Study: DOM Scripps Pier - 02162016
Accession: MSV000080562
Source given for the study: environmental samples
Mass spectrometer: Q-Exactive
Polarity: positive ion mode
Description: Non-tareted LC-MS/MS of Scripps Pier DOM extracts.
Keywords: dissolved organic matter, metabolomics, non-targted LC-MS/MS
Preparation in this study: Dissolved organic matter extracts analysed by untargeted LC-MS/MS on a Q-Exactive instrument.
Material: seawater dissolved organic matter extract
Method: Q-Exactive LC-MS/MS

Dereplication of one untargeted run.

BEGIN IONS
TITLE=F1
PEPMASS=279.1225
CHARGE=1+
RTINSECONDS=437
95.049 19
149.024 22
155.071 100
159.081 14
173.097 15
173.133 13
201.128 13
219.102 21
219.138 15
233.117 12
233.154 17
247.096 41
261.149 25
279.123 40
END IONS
The ion is C15H19O5+. Confidence 1.00.
Peak assignments: m/z 279.123 C15H19O5+ (precursor) | m/z 247.096 C14H15O4+ loss of CH4O | m/z 233.117 C14H17O3+ loss of CH2O2 | m/z 219.102 C13H15O3+ loss of C2H4O2 | m/z 201.128 C14H17O+ loss of CH2O4 | m/z 173.133 C13H17+ | m/z 173.097 C12H13O+ | m/z 159.081 C11H11O+ | m/z 155.071 C8H11O3+ | m/z 149.024 C8H5O3+ | m/z 95.049 C6H7O+

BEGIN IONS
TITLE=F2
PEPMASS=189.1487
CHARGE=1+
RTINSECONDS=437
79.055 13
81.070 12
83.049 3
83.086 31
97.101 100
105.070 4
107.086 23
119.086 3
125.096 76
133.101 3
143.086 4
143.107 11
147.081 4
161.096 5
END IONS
Ion C10H21O3+, likely [M+H]+ of C10H20O3; structure open. Confidence 0.98.
Peak assignments: m/z 143.107 C8H15O2+ loss of C2H6O | m/z 125.096 C8H13O+ loss of C2H8O2 | m/z 107.086 C8H11+ loss of C2H10O3 | m/z 105.070 C8H9+ loss of C2H12O3 | m/z 97.101 C7H13+ loss of C3H8O3 | m/z 83.086 C6H11+ | m/z 81.070 C6H9+ | m/z 79.055 C6H7+

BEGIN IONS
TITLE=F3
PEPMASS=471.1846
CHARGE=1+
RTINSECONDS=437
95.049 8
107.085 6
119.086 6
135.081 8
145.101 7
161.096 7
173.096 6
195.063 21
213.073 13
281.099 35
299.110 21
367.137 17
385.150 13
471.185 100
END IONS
Ion C20H32NaO11+, likely [M+Na]+ of C20H32O11; structure open. Confidence 0.95.
Chance of each structure for C20H32O11 [M+Na]+: CC(O)CC(=O)OC(C)CC(=O)OC(C)CC(=O)OC(C)CC(=O)OC(C)CC(=O)O: 38% | COCOC(C=CC(=O)O)C(C)OC(=O)C=CC(OCOC)C(C)OC(=O)CC(C)O: 4% | not listed: 58%
Peak assignments: m/z 471.185 C20H32NaO11+ (precursor) | m/z 385.150 C18H25O9+ loss of C2H7NaO2 | m/z 367.137 C16H24NaO8+ | m/z 299.110 C12H20NaO7+ | m/z 281.099 C12H18NaO6+ | m/z 213.073 C8H14NaO5+ | m/z 195.063 C8H12NaO4+ | m/z 173.096 C12H13O+ | m/z 161.096 C11H13O+ | m/z 145.101 C11H13+ | m/z 135.081 C9H11O+ | m/z 119.086 C9H11+ | m/z 107.085 C8H11+ | m/z 95.049 C6H7O+

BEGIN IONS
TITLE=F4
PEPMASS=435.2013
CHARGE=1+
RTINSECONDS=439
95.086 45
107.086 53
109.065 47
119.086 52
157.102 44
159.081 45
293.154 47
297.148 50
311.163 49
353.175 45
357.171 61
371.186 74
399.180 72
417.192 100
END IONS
Ion C23H31O8+, likely [M+H]+ of C23H30O8; structure open. Confidence 0.80.
Peak assignments: m/z 417.192 C23H29O7+ loss of H2O | m/z 399.180 C23H27O6+ loss of 2 H2O | m/z 371.186 C22H27O5+ loss of CH2O2 + H2O | m/z 357.171 C21H25O5+ loss of C2H6O3 | m/z 353.175 C22H25O4+ loss of CH6O4 | m/z 293.154 C20H21O2+ | m/z 159.081 C11H11O+ | m/z 157.102 C12H13+ | m/z 119.086 C9H11+ | m/z 109.065 C7H9O+ | m/z 107.086 C8H11+ | m/z 95.086 C7H11+

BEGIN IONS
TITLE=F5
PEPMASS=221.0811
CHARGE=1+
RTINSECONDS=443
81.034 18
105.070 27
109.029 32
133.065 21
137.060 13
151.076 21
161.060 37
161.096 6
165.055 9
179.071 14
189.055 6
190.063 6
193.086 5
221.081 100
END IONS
The ion is C12H13O4+. Confidence 1.00.
Peak assignments: m/z 221.081 C12H13O4+ (precursor) | m/z 193.086 C11H13O3+ loss of CO | m/z 190.063 C11H10O3+• | m/z 189.055 C11H9O3+ loss of CH4O | m/z 179.071 C10H11O3+ loss of C2H2O | m/z 165.055 C9H9O3+ loss of C3H4O | m/z 161.060 C10H9O2+ loss of C2H4O2 | m/z 151.076 C9H11O2+ loss of C3H2O2 | m/z 137.060 C8H9O2+ loss of C4H4O2 | m/z 133.065 C9H9O+ loss of C3H4O3 | m/z 109.029 C6H5O2+ | m/z 105.070 C8H9+ | m/z 81.034 C5H5O+

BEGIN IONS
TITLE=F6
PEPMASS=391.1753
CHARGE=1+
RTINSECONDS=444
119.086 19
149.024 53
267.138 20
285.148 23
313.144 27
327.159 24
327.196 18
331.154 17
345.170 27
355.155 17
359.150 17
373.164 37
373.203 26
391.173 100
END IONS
Unknown.

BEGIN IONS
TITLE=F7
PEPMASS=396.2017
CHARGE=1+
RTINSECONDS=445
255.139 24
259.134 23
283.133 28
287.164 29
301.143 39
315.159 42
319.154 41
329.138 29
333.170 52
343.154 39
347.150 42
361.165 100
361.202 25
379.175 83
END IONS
Ion C20H30NO7+, likely [M+NH4]+ of C20H26O7; structure open. Confidence 0.95.
Peak assignments: m/z 379.175 C20H27O7+ loss of NH3 | m/z 361.165 C20H25O6+ loss of H2O + NH3 | m/z 347.150 C19H23O6+ loss of CH7NO | m/z 343.154 C20H23O5+ loss of 2 H2O + NH3 | m/z 333.170 C19H25O5+ loss of CH5NO2 | m/z 329.138 C19H21O5+ loss of CH9NO2 | m/z 319.154 C18H23O5+ loss of C2H7NO2 | m/z 301.143 C18H21O4+ loss of C2H9NO3 | m/z 287.164 C18H23O3+ | m/z 283.133 C18H19O3+ | m/z 259.134 C16H19O3+ | m/z 255.139 C17H19O2+

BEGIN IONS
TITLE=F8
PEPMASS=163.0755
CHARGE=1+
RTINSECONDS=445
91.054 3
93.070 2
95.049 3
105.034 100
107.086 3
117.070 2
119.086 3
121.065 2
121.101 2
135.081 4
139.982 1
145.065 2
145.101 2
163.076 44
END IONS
The ion is C10H11O2+. May be an in-source fragment. Confidence 1.00.
Peak assignments: m/z 163.076 C10H11O2+ (precursor) | m/z 135.081 C9H11O+ loss of CO | m/z 105.034 C7H5O+ loss of C3H6O

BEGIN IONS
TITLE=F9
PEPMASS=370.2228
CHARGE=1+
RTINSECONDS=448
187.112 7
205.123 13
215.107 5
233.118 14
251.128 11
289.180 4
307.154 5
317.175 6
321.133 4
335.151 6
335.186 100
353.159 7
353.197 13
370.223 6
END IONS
Ion C19H32NO6+, likely [M+NH4]+ of C19H28O6; structure open. Confidence 0.98.
Peak assignments: m/z 370.223 C19H32NO6+ (precursor) | m/z 353.197 C19H29O6+ loss of NH3 | m/z 335.186 C19H27O5+ loss of H2O + NH3 | m/z 317.175 C19H25O4+ loss of 2 H2O + NH3 | m/z 307.154 C17H23O5+ loss of C2H9NO | m/z 251.128 C14H19O4+ | m/z 205.123 C13H17O2+ | m/z 187.112 C13H15O+

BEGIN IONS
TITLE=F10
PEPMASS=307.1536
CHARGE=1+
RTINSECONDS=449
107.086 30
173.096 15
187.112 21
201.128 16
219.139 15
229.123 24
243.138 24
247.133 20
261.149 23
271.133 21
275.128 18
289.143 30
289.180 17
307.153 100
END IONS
The ion is C17H23O5+. Confidence 1.00.
Peak assignments: m/z 307.153 C17H23O5+ (precursor) | m/z 289.143 C17H21O4+ loss of H2O | m/z 275.128 C16H19O4+ loss of CH4O | m/z 271.133 C17H19O3+ loss of 2 H2O | m/z 261.149 C16H21O3+ loss of CH2O2 | m/z 247.133 C15H19O3+ loss of C2H4O2 | m/z 243.138 C16H19O2+ loss of CH2O2 + H2O | m/z 229.123 C15H17O2+ loss of C2H6O3 | m/z 219.139 C14H19O2+ loss of C3H4O3 | m/z 201.128 C14H17O+ | m/z 187.112 C13H15O+ | m/z 173.096 C12H13O+ | m/z 107.086 C8H11+

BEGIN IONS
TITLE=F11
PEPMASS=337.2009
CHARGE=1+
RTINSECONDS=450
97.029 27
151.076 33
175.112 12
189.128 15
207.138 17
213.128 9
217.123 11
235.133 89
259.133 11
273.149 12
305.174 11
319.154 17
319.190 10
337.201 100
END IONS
The ion is C19H29O5+. Confidence 1.00.
Peak assignments: m/z 337.201 C19H29O5+ (precursor) | m/z 319.190 C19H27O4+ loss of H2O | m/z 273.149 C17H21O3+ loss of C2H8O2 | m/z 259.133 C16H19O3+ loss of C3H10O2 | m/z 235.133 C14H19O3+ | m/z 217.123 C14H17O2+ | m/z 207.138 C13H19O2+ | m/z 189.128 C13H17O+ | m/z 175.112 C12H15O+ | m/z 151.076 C9H11O2+ | m/z 97.029 C5H5O2+

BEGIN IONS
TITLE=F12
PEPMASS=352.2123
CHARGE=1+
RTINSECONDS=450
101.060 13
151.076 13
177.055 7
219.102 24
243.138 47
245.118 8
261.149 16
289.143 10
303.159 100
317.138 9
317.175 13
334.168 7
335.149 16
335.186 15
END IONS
The ion is C19H30NO5+. Confidence 1.00.
Peak assignments: m/z 335.186 C19H27O5+ loss of NH3 | m/z 317.175 C19H25O4+ loss of H2O + NH3 | m/z 303.159 C18H23O4+ loss of CH7NO | m/z 289.143 C17H21O4+ loss of C2H9NO | m/z 261.149 C16H21O3+ loss of C3H9NO2 | m/z 243.138 C16H19O2+ | m/z 219.102 C13H15O3+ | m/z 177.055 C10H9O3+ | m/z 151.076 C9H11O2+ | m/z 101.060 C5H9O2+
